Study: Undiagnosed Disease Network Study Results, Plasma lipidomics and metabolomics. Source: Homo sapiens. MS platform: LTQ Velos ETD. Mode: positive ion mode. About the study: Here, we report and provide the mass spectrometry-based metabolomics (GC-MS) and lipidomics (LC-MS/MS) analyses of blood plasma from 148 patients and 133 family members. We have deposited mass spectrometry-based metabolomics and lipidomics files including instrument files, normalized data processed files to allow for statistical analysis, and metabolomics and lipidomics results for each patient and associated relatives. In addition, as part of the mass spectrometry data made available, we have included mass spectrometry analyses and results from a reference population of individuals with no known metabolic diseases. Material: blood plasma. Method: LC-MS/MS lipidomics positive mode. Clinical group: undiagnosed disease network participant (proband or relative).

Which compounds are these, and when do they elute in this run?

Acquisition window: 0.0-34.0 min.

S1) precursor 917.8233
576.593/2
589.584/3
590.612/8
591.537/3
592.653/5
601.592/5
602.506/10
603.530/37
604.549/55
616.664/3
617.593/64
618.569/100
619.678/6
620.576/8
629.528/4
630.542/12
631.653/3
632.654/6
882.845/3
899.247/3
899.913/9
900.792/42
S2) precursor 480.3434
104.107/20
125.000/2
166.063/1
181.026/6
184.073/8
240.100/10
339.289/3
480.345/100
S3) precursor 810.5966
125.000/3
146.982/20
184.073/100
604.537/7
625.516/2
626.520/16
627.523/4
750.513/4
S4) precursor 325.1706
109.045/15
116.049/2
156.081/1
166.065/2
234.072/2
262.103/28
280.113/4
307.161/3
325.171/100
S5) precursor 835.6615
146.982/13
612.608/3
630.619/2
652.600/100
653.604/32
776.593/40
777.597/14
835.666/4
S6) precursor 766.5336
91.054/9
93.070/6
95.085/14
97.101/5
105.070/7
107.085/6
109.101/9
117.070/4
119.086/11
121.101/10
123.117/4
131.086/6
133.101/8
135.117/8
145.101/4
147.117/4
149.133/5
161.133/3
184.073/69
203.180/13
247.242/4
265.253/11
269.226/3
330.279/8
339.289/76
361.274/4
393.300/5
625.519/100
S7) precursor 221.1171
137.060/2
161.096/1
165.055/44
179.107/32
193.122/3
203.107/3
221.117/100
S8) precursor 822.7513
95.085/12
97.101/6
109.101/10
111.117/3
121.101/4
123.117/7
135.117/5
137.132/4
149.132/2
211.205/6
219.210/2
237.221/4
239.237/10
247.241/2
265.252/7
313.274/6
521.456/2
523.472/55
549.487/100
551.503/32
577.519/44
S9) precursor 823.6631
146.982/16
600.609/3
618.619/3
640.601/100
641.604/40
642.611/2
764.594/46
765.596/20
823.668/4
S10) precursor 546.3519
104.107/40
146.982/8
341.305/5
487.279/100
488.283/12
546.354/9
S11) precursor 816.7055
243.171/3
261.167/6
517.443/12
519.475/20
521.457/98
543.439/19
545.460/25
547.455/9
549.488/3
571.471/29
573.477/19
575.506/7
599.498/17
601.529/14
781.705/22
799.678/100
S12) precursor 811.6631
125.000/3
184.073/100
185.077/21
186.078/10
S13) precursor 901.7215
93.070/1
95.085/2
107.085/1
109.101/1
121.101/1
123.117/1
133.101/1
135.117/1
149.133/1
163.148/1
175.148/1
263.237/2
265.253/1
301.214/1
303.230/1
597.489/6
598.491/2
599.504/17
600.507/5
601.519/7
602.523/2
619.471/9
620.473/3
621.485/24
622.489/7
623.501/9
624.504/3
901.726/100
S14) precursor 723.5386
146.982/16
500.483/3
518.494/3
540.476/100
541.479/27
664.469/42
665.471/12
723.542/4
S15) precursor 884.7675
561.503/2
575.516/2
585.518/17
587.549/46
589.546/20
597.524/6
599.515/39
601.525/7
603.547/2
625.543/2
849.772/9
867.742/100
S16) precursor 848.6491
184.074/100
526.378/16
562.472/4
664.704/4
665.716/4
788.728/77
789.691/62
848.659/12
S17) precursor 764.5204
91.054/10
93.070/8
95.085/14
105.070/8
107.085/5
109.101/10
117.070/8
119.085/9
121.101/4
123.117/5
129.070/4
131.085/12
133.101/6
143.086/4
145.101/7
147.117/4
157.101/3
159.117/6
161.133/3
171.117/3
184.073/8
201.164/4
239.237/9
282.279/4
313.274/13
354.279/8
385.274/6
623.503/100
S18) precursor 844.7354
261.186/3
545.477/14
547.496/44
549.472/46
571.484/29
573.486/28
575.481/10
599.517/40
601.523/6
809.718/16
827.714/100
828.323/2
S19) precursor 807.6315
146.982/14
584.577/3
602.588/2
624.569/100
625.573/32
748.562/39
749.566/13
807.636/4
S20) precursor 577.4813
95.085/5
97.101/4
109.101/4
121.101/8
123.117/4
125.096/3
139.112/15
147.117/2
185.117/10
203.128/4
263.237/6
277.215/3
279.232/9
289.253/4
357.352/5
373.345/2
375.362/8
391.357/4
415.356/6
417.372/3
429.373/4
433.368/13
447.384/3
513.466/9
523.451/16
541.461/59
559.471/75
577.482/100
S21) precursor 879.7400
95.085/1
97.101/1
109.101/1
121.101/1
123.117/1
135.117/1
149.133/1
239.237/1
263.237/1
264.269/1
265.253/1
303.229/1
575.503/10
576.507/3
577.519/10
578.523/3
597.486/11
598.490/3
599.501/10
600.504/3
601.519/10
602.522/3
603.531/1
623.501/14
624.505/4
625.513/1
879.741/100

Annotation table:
S1 (917.8233): Composition C57H109N2O6+; not identified further. Another ion of the same compound would help confirm this. Observed at 28.1 min.
Assigned peaks: 601.592 C41H77O2+; 603.530 C34H71N2O6+; 604.549 C35H74NO6+
S2 (480.3434): Ion C24H51NO6P+, likely [M+H]+ of C24H50NO6P; structure open. Likely class: Glycerophospholipids. Observed at 8.1 min.
Assigned peaks: 104.107 C5H14NO+; 125.000 C2H6O4P+; 181.026 C5H10O5P+; 184.073 C5H15NO4P+; 240.100 C8H19NO5P+; 339.289 C21H39O3+ (C3H12NO3P lost); 480.345 C24H51NO6P+ (precursor)
S3 (810.5966): Ion C46H85NO8P+, likely [M+H]+ of C46H84NO8P; structure open. Likely class: Glycerophospholipids. Observed at 20.7 min.
Assigned peaks: 184.073 C5H15NO4P+
S4 (325.1706): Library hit: Citalopram; C20H21FN2O; [M+H]+; CN(C)CCCC1(c2ccc(F)cc2)OCc2cc(C#N)ccc21. Class: Benzenoids > Benzene and substituted derivatives. Observed at 3.0 min.
Assigned peaks: 109.045 C7H6F+ fluorobenzyl; 116.049 C8H6N+; 262.103 C18H13FN+ (C2H9NO lost); 280.113 C18H15FNO+ (C2H7N lost); 307.161 C20H20FN2+ (H2O lost); 325.171 C20H22FN2O+ (precursor)
S5 (835.6615): Ion C47H93N2NaO6P+, likely [M+Na]+ of C47H93N2O6P; structure open. Likely class: Sphingolipids. (p = 0.95). Observed at 23.1 min.
Assigned peaks: 146.982 C2H5NaO4P+; 776.593 C44H84NNaO6P+ (C3H9N lost); 835.666 C47H93N2NaO6P+ (precursor)
S6 (766.5336): Composition C43H77NO8P+; not identified further. Likely class: Glycerophospholipids. (p = 0.99). Observed at 19.2 min.
Assigned peaks: 91.054 C7H7+; 93.070 C7H9+; 95.085 C7H11+; 97.101 C7H13+; 105.070 C8H9+; 107.085 C8H11+; 109.101 C8H13+; 117.070 C9H9+; 119.086 C9H11+; 121.101 C9H13+; 123.117 C9H15+; 131.086 C10H11+; 133.101 C10H13+; 135.117 C10H15+; 147.117 C11H15+; 149.133 C11H17+; 184.073 C5H15NO4P+; 203.180 C15H23+; 265.253 C18H33O+; 330.279 C22H36NO+; 339.289 C21H39O3+; 393.300 C24H41O4+; 625.519 C41H69O4+ (C2H8NO4P lost)
S7 (221.1171): Composition C13H17O3+; not identified further. Observed at 5.2 min.
Assigned peaks: 165.055 C9H9O3+ (C4H8 lost); 179.107 C11H15O2+ (C2H2O lost); 193.122 C12H17O2+ (CO lost); 203.107 C13H15O2+ (H2O lost); 221.117 C13H17O3+ (precursor)
S8 (822.7513): Level 3: TG 48:1 | C51H96O6 | [M+NH4]+. Observed at 27.6 min.
Assigned peaks: 95.085 C7H11+; 97.101 C7H13+; 109.101 C8H13+; 121.101 C9H13+; 123.117 C9H15+; 135.117 C10H15+; 211.205 C14H27O+; 239.237 C16H31O+; 265.252 C18H33O+; 313.274 C19H37O3+; 523.472 C33H63O4+; 549.487 C35H65O4+; 551.503 C35H67O4+; 577.519 C37H69O4+
S9 (823.6631): Ion C46H93N2NaO6P+, likely [M+Na]+ of C46H93N2O6P; structure open. Likely class: Sphingolipids. (p = 0.98). Observed at 23.6 min.
Assigned peaks: 146.982 C2H5NaO4P+; 764.594 C43H84NNaO6P+ (C3H9N lost); 823.668 C46H93N2NaO6P+ (precursor)
S10 (546.3519): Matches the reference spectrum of LPC 18:0: C26H54NO7P, ion [M+Na]+. Class: lysophosphatidylcholine. Observed at 9.0 min.
Assigned peaks: 104.107 C5H14NO+; 146.982 C2H5NaO4P+; 341.305 C21H41O3+; 487.279 C23H45NaO7P+ (C3H9N lost); 546.354 C26H54NNaO7P+ (precursor)
S11 (816.7055): Level 3: TG 48:4 | C51H90O6 | [M+NH4]+. Observed at 26.1 min.
Assigned peaks: 519.475 C34H63O3+; 521.457 C33H61O4+; 543.439 C35H59O4+; 571.471 C37H63O4+; 573.477 C36H63NO4+•; 575.506 C37H67O4+; 799.678 C51H91O6+ (NH3 lost)
S12 (811.6631): SM 42:3;O2, C47H91N2O6P, [M+H]+; sphingomyelin by its class-specific fragments. Sum composition; the individual chains are not resolved. Observed at 19.2 min.
Assigned peaks: 184.073 C5H15NO4P+
S13 (901.7215): Ion C57H98NaO6+, likely [M+Na]+ of C57H98O6; structure open. Likely class: Glycerolipids. (p = 0.98). Observed at 26.7 min.
Assigned peaks: 95.085 C7H11+; 109.101 C8H13+; 121.101 C9H13+; 123.117 C9H15+; 135.117 C10H15+; 263.237 C18H31O+; 301.214 C18H30NaO2+; 303.230 C18H32NaO2+; 597.489 C39H65O4+; 599.504 C39H67O4+; 901.726 C57H98NaO6+ (precursor)
S14 (723.5386): [M+Na]+ of SM 34:2;O2, C39H77N2O6P. (p = 0.95). Observed at 16.2 min.
Assigned peaks: 146.982 C2H5NaO4P+; 664.469 C36H68NNaO6P+ (C3H9N lost); 723.542 C39H77N2NaO6P+ (precursor)
S15 (884.7675): Composition C56H102NO6+; not identified further. Likely class: Glycerolipids. Observed at 26.9 min.
Assigned peaks: 597.524 C40H69O3+; 867.742 C56H99O6+ (NH3 lost)
S16 (848.6491): Lipid: PC O-42:6 (C50H90NO7P, [M+H]+). Observed at 22.7 min.
Assigned peaks: 184.074 C5H15NO4P+; 526.378 C30H55O5P+•; 848.659 C50H91NO7P+ (precursor)
S17 (764.5204): Composition C43H75NO8P+; not identified further. Likely class: Glycerophospholipids. Observed at 18.6 min.
Assigned peaks: 91.054 C7H7+; 93.070 C7H9+; 95.085 C7H11+; 105.070 C8H9+; 107.085 C8H11+; 109.101 C8H13+; 117.070 C9H9+; 119.085 C9H11+; 121.101 C9H13+; 123.117 C9H15+; 131.085 C10H11+; 133.101 C10H13+; 145.101 C11H13+; 159.117 C12H15+; 184.073 C5H15NO4P+; 201.164 C15H21+; 239.237 C16H31O+; 313.274 C19H37O3+; 354.279 C24H36NO+; 385.274 C25H37O3+; 623.503 C41H67O4+ (C2H8NO4P lost)
S18 (844.7354): Composition C53H98NO6+; not identified further. Likely class: Glycerolipids. Observed at 26.6 min.
Assigned peaks: 545.477 C32H65O6+; 573.486 C37H65O4+; 827.714 C53H95O6+ (NH3 lost)
S19 (807.6315): [M+Na]+ of SM 40:2;O2, C45H89N2O6P. (p = 0.93). Observed at 22.1 min.
Assigned peaks: 146.982 C2H5NaO4P+; 748.562 C42H80NNaO6P+ (C3H9N lost); 807.636 C45H89N2NaO6P+ (precursor)
S20 (577.4813): Composition C36H65O5+; not identified further. Observed at 8.5 min.
Assigned peaks: 95.085 C7H11+; 97.101 C7H13+; 109.101 C8H13+; 121.101 C9H13+; 123.117 C9H15+; 139.112 C9H15O+; 185.117 C10H17O3+; 203.128 C10H19O4+; 263.237 C18H31O+; 279.232 C18H31O2+; 289.253 C20H33O+; 357.352 C26H45+; 375.362 C26H47O+; 391.357 C26H47O2+ (C10H18O3 lost); 415.356 C28H47O2+ (C8H18O3 lost); 417.372 C28H49O2+ (C8H16O3 lost); 429.373 C29H49O2+ (C7H16O3 lost); 433.368 C28H49O3+ (C8H16O2 lost); 447.384 C29H51O3+ (C7H14O2 lost); 513.466 C35H61O2+ (CH2O2 + H2O lost); 523.451 C36H59O2+ (3 H2O lost); 541.461 C36H61O3+ (2 H2O lost); 559.471 C36H63O4+ (H2O lost); 577.482 C36H65O5+ (precursor)
S21 (879.7400): Ion C55H100NaO6+, likely [M+Na]+ of C55H100O6; structure open. Likely class: Glycerolipids. (p = 0.99). Observed at 27.6 min.
Assigned peaks: 95.085 C7H11+; 109.101 C8H13+; 121.101 C9H13+; 123.117 C9H15+; 135.117 C10H15+; 239.237 C16H31O+; 263.237 C18H31O+; 265.253 C18H33O+; 303.229 C18H32NaO2+; 577.519 C37H69O4+; 623.501 C39H68NaO4+; 879.741 C55H100NaO6+ (precursor)
